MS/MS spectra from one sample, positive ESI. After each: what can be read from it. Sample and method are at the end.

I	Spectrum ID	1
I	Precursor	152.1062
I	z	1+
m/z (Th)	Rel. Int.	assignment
58.065	9	C3H8N+
59.073	15
79.054	16	C6H7+
81.069	16	C6H9+
93.069	25	C7H9+
95.049	105	C6H7O+
96.080	10	C6H10N+
101.025	16
102.021	10
106.004	9
107.048	15	C7H7O+
107.085	23	C8H11+
109.052	20
110.059	210	C6H8NO+
111.009	9
111.055	25
111.080	9	C7H11O+
111.968	14
124.075	14	C7H10NO+
125.059	12
128.019	13
129.020	61
130.016	22
134.059	20
135.080	10	C9H11O+
139.050	21
147.030	14
152.106	999	C9H14NO+ (precursor)
$$$$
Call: Composition C9H14NO+; not identified further. RT = 3.1 min

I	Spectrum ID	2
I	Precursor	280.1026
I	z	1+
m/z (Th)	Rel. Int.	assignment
113.023	101	C5H5O3+
136.061	281	C5H6N5+
145.049	24
147.091	9
148.094	11
160.061	9
188.056	692	C8H6N5O+
206.066	115	C8H8N5O2+
216.050	16
220.082	358	C9H10N5O2+
248.076	126	C10H10N5O3+
262.105	15
280.102	999	C11H14N5O4+ (precursor)
$$$$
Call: Likely formula C11H13N5O4 ([M+H]+, ion C11H14N5O4+). RT = 3.1 min.
Possible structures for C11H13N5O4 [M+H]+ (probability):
  COC(=O)CC(Nc1ncnc2nc[nH]c12)C(=O)OC (in silico), p=17%
  other, p=83%

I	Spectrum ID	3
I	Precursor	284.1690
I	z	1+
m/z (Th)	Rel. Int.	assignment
73.028	824	C3H5O2+
87.044	23
89.059	999	C4H9O2+
133.085	665	C6H13O3+
151.096	57	C6H15O4+
177.111	109	C8H17O4+
178.085	27
192.065	16
195.122	47	C8H19O5+
196.132	42
205.106	20
206.080	51
210.148	42
221.079	15
224.089	35
224.127	16
224.164	18
234.075	22
234.122	19
238.105	29
239.148	840	C10H23O6+
248.091	23
249.111	15
252.085	28
266.101	57
266.138	60
266.173	27
267.143	128	C11H23O7+
$$$$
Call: Likely formula C11H22O7 ([M+NH4]+, ion C11H26NO7+). RT = 3.1 min

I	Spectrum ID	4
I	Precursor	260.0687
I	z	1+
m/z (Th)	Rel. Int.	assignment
54.034	15
59.060	33	C2H7N2+
94.028	16
95.060	274	C5H7N2+
96.068	9
102.054	54	C4H8NO2+
109.075	60	C6H9N2+
111.055	207	C5H7N2O+
114.091	17
115.094	12
135.079	26
136.086	30	C7H10N3+
137.094	11
142.086	8
143.106	9
152.081	98	C7H10N3O+
159.021	24	C5H7N2O2S+
179.106	8
182.080	10
186.111	14
196.107	31	C9H14N3O2+
200.048	579	C7H10N3O2S+
200.128	8
225.075	9
225.110	18
232.074	27	C8H14N3O3S+
243.085	9
260.069	999	C9H14N3O4S+ (precursor)
$$$$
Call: Likely formula C9H13N3O4S ([M+H]+, ion C9H14N3O4S+). Class: Carboxylic acids and derivatives. RT = 3.1 min

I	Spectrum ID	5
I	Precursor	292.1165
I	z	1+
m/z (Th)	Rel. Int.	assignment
83.049	11
95.048	11
97.064	12
101.059	13
111.043	12
127.038	13
143.070	11
157.075	13
175.086	19
186.090	39	C12H12NO+
211.095	11
214.085	118	C13H12NO2+
218.116	20
231.088	75
232.097	15
232.132	13
239.090	15
242.080	84	C14H12NO3+
246.074	13
246.111	223	C14H16NO3+
248.126	36	C14H18NO3+
257.100	14
260.128	18
264.123	11
274.106	807	C15H16NO4+
274.141	13
275.108	12
292.116	999	C15H18NO5+ (precursor)
$$$$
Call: Likely formula C15H17NO5 ([M+H]+, ion C15H18NO5+). RT = 3.1 min

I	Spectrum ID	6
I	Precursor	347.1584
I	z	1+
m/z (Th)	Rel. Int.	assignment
86.096	9
89.059	60
90.062	27
99.044	16
105.069	18
109.064	9
133.085	20
134.089	20
162.075	18
227.115	21
242.103	41
255.113	42
266.065	19
283.105	25
287.138	51	C16H19N2O3+
303.132	14
311.124	16
312.113	16
315.103	26
315.132	929	C17H19N2O4+
329.103	12
329.145	52
330.207	31
347.159	999	C18H23N2O5+ (precursor)
$$$$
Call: Likely formula C18H22N2O5 ([M+H]+, ion C18H23N2O5+). RT = 3.1 min

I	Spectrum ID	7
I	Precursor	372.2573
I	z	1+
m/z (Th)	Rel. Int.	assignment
70.065	58
86.096	54
89.059	999	C4H9O2+
103.039	73	C4H7O3+
116.070	88
133.085	852	C6H13O3+
161.094	36
177.111	302	C8H17O4+
221.138	30
231.099	51
239.148	60	C10H23O6+
273.111	54
277.105	61
283.174	48	C12H27O7+
291.085	60
291.121	79
301.106	60
305.100	51
309.096	104
309.131	67
319.079	48
319.116	118
327.200	874	C14H31O8+
337.089	121
337.127	233
354.117	96
355.096	108
355.138	163
$$$$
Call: Likely formula C16H34O8 ([M+NH4]+, ion C16H38NO8+). Class: Organooxygen compounds. RT = 3.1 min.
Possible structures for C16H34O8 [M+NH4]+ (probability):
  CCOCCOCCOCCOCCOCCOCCOCCO, p=20%
  other, p=80%

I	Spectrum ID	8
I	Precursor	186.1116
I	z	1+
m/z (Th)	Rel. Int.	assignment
69.070	111	C5H9+
70.065	27
71.049	39
79.054	25
81.069	36
83.049	23
84.044	23
95.049	26
95.085	28
98.060	31
99.043	64	C5H7O2+
101.059	122	C5H9O2+
107.085	60	C8H11+
109.064	613	C7H9O+
111.043	532	C6H7O2+
118.086	63
122.067	39
123.080	231	C8H11O+
126.054	81
127.038	52	C6H7O3+
127.075	34
137.059	46	C8H9O2+
141.090	39
144.065	25
151.075	999	C9H11O2+
168.101	53	C9H14NO2+
169.085	740	C9H13O3+
186.111	80	C9H16NO3+ (precursor)
$$$$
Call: Likely formula C9H12O3 ([M+NH4]+, ion C9H16NO3+). RT = 3.2 min.
Possible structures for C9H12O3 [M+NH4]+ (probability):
  3-methyl-2-(3-oxobutyl)-2H-furan-5-one, CC(=O)CCC1OC(=O)C=C1C, p=21%
  other, p=79%

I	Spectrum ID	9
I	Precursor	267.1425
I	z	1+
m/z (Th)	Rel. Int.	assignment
59.049	259	C3H7O+
87.044	30
89.059	237	C4H9O2+
103.038	21
113.059	13
117.054	999	C5H9O3+
121.085	22
131.070	19
133.085	120	C6H13O3+
145.085	22
161.080	32
207.124	13
235.107	14
249.126	20
250.106	15
$$$$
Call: Composition C11H23O7+; not identified further. Class: Carboxylic acids and derivatives. RT = 3.2 min

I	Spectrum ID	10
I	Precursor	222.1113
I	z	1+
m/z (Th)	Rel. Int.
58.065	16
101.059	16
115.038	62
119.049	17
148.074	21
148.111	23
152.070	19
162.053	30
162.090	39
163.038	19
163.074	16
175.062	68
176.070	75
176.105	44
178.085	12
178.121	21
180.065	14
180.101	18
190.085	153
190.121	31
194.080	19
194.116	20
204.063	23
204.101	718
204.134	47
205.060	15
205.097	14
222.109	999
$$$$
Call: No confident match or formula. RT = 3.2 min

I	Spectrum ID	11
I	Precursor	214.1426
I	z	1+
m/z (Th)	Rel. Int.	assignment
69.070	187	C5H9+
86.059	37	C4H8NO+
93.069	34	C7H9+
96.080	127	C6H10N+
97.064	63	C6H9O+
98.096	34	C6H12N+
99.043	56	C5H7O2+
109.064	47	C7H9O+
112.075	25	C6H10NO+
112.111	52	C7H14N+
129.090	119	C7H13O2+
136.038	28
136.075	25	C8H10NO+
137.059	50	C8H9O2+
140.070	26	C7H10NO2+
151.074	36	C9H11O2+
154.085	87	C8H12NO2+
155.069	57	C8H11O3+
168.174	69
169.084	58	C9H13O3+
169.097	41
182.080	41
182.116	27	C10H16NO2+
196.059	51
196.095	32
196.132	31	C11H18NO2+
197.079	36
214.142	999	C11H20NO3+ (precursor)
$$$$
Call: Composition C11H20NO3+; not identified further. RT = 3.3 min

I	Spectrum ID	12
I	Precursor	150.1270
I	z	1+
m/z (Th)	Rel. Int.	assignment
91.054	999	C7H7+
92.057	17
119.085	522	C9H11+
120.088	12
128.019	10
150.127	280	C10H16N+ (precursor)
$$$$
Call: Composition C10H16N+; not identified further. Class: Benzene and substituted derivatives. RT = 3.3 min

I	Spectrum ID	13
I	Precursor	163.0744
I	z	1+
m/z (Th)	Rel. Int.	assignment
55.018	30	C3H3O+
71.049	25	C4H7O+
79.054	115	C6H7+
80.945	101
84.056	17
91.054	133	C7H7+
93.069	84	C7H9+
98.955	33
100.024	16
103.053	47	C8H7+
105.069	47	C8H9+
107.049	539	C7H7O+
107.085	69	C8H11+
115.054	24	C9H7+
116.966	83
117.069	341	C9H9+
119.048	20
119.085	35	C9H11+
121.064	123	C8H9O+
121.101	15
135.044	20
135.080	427	C9H11O+
136.075	18
139.981	479
140.029	21
140.981	17
145.064	223	C10H9O+
163.074	999	C10H11O2+ (precursor)
$$$$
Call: Composition C10H11O2+; not identified further. RT = 3.3 min

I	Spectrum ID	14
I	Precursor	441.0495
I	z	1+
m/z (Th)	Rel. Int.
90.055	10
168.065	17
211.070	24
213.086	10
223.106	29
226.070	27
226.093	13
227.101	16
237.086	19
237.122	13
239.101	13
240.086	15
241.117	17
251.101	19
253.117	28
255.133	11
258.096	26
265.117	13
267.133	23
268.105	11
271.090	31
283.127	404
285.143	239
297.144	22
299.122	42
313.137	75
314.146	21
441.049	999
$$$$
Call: No annotation. RT = 3.3 min

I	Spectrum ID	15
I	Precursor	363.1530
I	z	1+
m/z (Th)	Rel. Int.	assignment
83.049	17
101.059	23
125.059	16
201.090	18
257.090	36	C14H13N2O3+
257.118	17
271.105	31
285.117	24
289.114	18
299.096	20
299.129	24
303.092	17
303.132	151	C16H19N2O4+
313.115	26
317.104	28
317.143	26
318.133	17
319.165	23
327.126	19
328.113	18
331.093	19
331.127	567	C17H19N2O5+
331.161	20
345.101	37
345.142	106	C18H21N2O5+
345.180	20
346.128	18
363.154	999	C18H23N2O6+ (precursor)
$$$$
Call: Likely formula C18H22N2O6 ([M+H]+, ion C18H23N2O6+). RT = 3.3 min

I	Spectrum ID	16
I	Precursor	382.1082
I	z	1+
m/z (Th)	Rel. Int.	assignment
55.018	30
74.006	310	C2H4NS+
84.044	293	C4H6NO+
90.055	54	C3H8NO2+
92.016	81	C2H6NOS+
111.044	28
112.039	247	C5H6NO2+
116.070	41	C5H10NO2+
122.009	825
144.065	999	C6H10NO3+
145.060	56	C5H9N2O3+
169.097	36
191.048	833	C6H11N2O3S+
213.087	30
222.024	430	C7H12NO3S2+
239.051	583	C7H15N2O3S2+
257.058	32
293.061	245	C10H17N2O4S2+
304.119	35
322.130	35
347.110	38
347.148	29
350.127	35
364.100	31
364.136	84
364.183	43
365.125	68
382.108	45	C13H24N3O6S2+ (precursor)
$$$$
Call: Likely formula C13H23N3O6S2 ([M+H]+, ion C13H24N3O6S2+). Class: Carboxylic acids and derivatives. RT = 3.3 min

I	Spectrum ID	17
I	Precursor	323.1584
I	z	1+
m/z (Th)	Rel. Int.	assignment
56.049	23	C3H6N+
84.044	22	C4H6NO+
88.039	156	C3H6NO2+
116.070	39	C5H10NO2+
122.071	30
163.039	43
177.102	41	C10H13N2O+
180.068	140
205.096	154	C11H13N2O2+
217.097	23
237.122	318	C12H17N2O3+
238.130	198	C12H18N2O3+•
245.129	35
249.124	21
259.131	23
261.158	67	C15H21N2O2+
263.099	27
263.139	27
273.122	64	C15H17N2O3+
277.114	33
287.135	51
288.121	27	C16H18NO4+
291.095	67
291.133	121	C15H19N2O4+
305.111	91
305.148	190	C16H21N2O4+
306.133	44
323.160	999	C16H23N2O5+ (precursor)
$$$$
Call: Ion formula probably C16H23N2O5+. RT = 3.3 min

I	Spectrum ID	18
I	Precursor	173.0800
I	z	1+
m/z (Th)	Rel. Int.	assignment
69.070	21
71.049	756	C4H7O+
72.080	22
81.033	108	C5H5O+
81.070	30
85.064	56	C5H9O+
88.075	26
95.049	28
95.085	32
97.064	87	C6H9O+
99.044	58	C5H7O2+
109.028	134	C6H5O2+
109.064	18
113.059	999	C6H9O2+
122.019	50
123.043	31
123.080	19
127.038	79	C6H7O3+
127.075	58	C7H11O2+
131.070	19
132.003	20
141.054	201	C7H9O3+
141.090	73
149.940	27
150.013	122
155.070	42	C8H11O3+
159.064	69	C7H11O4+
173.080	104	C8H13O4+ (precursor)
$$$$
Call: Composition C8H13O4+; not identified further. RT = 3.3 min

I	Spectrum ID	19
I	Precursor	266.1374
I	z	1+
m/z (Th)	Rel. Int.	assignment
72.080	12
86.096	18
139.038	30
146.059	11
147.063	16
174.089	16
188.069	17
188.106	32
190.085	11
190.121	16
192.101	29
199.059	23
206.080	23
206.116	27
216.067	11
216.101	45	C13H14NO2+
220.096	19
220.132	16
230.116	18
234.075	67
234.111	156	C13H16NO3+
248.091	61
248.127	999	C14H18NO3+
248.167	16
266.137	489	C14H20NO4+ (precursor)
$$$$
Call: Composition C14H20NO4+; not identified further. RT = 3.3 min

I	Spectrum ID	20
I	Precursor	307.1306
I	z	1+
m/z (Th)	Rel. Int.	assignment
56.049	111	C3H6N+
61.011	54	C2H5S+
84.044	237	C4H6NO+
88.075	158	C4H10NO+
99.044	29
104.052	583	C4H10NS+
111.044	31	C6H7O2+
116.070	62	C5H10NO2+
144.065	133	C6H10NO3+
147.047	475	C6H11O2S+
164.073	753	C6H14NO2S+
173.095	68
201.089	51
230.083	61	C10H16NO3S+
247.105	73
247.143	91
257.093	40
257.129	63
261.123	37
265.117	31
275.102	197
275.138	417
279.169	91
289.116	215
289.154	167
290.105	135	C12H20NO5S+
290.133	27
307.128	999	C12H23N2O5S+ (precursor)
$$$$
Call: Likely formula C12H22N2O5S ([M+H]+, ion C12H23N2O5S+). Class: Carboxylic acids and derivatives. RT = 3.3 min.
Possible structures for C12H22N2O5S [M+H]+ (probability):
  COC(=O)C(N)CCC(=O)NC(CCSC)C(=O)OC (in silico), p=21%
  other, p=79%

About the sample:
Listed for the study as a whole: environmental samples, Synechococcus
Instrument: Q Exactive Plus
Preparation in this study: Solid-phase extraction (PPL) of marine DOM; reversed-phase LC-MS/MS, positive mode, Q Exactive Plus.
Method: positive mode MS2, Q Exactive Plus
Material: marine dissolved organic matter mixed with algal extract
Project: DOM Inter-Laboratory-LCMS-2021-Lab030
